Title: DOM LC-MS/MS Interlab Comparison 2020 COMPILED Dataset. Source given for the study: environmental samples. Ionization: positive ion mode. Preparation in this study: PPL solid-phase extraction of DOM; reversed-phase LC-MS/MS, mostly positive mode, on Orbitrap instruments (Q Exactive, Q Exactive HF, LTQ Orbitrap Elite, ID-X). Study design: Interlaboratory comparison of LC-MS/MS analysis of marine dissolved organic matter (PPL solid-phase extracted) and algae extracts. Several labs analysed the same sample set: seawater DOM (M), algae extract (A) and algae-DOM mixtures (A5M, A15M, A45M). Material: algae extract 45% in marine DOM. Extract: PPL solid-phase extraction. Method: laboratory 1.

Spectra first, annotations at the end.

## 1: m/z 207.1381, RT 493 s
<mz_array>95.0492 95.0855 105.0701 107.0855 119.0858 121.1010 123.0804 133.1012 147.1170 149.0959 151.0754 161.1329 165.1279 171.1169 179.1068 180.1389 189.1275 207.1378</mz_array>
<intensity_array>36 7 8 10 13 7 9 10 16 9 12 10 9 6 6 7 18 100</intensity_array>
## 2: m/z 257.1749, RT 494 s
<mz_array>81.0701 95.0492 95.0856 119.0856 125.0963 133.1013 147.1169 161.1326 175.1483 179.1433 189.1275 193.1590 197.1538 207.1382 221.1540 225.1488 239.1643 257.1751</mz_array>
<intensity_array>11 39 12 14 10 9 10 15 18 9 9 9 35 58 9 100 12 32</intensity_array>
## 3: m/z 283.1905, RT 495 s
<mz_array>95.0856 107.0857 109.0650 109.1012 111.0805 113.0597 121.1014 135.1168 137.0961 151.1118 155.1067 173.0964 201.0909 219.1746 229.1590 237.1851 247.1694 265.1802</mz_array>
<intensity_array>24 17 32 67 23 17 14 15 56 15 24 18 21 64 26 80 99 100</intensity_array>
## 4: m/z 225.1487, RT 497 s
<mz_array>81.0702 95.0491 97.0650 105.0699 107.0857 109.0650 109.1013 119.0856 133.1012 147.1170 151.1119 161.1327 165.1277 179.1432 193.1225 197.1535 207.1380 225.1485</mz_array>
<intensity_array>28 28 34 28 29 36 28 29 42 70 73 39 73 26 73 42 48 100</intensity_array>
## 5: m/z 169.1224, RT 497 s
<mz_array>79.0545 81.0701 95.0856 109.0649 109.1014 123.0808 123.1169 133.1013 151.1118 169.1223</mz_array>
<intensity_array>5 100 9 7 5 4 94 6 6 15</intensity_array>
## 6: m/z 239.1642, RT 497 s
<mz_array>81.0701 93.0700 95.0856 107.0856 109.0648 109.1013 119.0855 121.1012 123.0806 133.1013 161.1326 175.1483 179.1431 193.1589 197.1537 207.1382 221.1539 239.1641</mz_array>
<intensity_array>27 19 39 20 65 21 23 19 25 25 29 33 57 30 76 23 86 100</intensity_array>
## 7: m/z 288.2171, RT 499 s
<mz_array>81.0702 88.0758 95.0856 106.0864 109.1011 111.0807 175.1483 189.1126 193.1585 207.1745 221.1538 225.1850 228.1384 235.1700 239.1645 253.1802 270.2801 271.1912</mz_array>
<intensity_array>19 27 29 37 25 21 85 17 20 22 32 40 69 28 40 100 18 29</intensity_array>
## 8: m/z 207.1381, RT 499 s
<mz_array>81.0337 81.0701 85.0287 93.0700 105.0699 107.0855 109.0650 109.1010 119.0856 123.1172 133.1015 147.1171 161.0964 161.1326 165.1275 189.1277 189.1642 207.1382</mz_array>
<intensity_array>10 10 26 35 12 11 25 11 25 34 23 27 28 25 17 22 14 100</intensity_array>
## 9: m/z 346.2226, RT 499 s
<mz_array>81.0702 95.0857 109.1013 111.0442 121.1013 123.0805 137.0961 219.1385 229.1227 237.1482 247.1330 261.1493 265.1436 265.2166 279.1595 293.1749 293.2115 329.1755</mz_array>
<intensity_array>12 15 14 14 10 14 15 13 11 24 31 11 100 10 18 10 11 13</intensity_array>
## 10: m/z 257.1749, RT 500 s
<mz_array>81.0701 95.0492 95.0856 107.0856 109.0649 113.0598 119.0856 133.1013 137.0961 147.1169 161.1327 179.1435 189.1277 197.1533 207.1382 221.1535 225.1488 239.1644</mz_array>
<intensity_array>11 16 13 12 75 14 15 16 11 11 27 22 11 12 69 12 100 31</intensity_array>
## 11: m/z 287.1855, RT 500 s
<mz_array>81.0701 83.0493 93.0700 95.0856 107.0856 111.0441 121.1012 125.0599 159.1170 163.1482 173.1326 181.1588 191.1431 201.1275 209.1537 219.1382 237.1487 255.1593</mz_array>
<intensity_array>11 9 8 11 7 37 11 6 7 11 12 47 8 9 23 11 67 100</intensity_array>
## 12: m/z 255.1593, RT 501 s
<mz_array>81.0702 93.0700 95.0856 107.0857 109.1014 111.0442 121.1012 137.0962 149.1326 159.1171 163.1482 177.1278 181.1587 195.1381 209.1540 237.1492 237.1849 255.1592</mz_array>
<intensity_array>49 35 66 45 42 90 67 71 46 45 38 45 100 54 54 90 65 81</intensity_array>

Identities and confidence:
1 (207.1381): Composition C13H19O2+; not identified further.
2 (257.1749): Composition C14H25O4+; not identified further. Estimated probability 1.00.
3 (283.1905): Composition C16H27O4+; not identified further. Estimated probability 1.00.
4 (225.1487): Composition C13H21O3+; not identified further.
Ranked candidates for C13H20O3 [M+H]+: Methyl jasmonate, CCC=CCC1C(=O)CCC1CC(=O)OC (0.19) | none of these (0.81)
5 (169.1224): Composition C10H17O2+; not identified further. May be an in-source fragment.
6 (239.1642): Composition C14H23O3+; not identified further.
7 (288.2171): Composition C15H30NO4+; not identified further. Estimated probability 1.00.
8 (207.1381): Composition C13H19O2+; not identified further. Estimated probability 0.99.
9 (346.2226): C17H32NO6+; most likely C17H28O6 as [M+NH4]+. No structure assigned.
10 (257.1749): C14H25O4+; most likely C14H24O4 as [M+H]+. No structure assigned. Estimated probability 0.97.
11 (287.1855): C15H27O5+; most likely C15H26O5 as [M+H]+. No structure assigned. Estimated probability 0.99.
Ranked candidates for C15H26O5 [M+H]+: COC(=O)CCC(=O)CCCCCCCCCC(=O)O (in silico) (0.06) | 4-oxopentadecanedioic acid, O=C(O)CCCCCCCCCCC(=O)CCC(=O)O (0.04) | none of these (0.90)
12 (255.1593): Composition C14H23O4+; not identified further. Estimated probability 1.00.
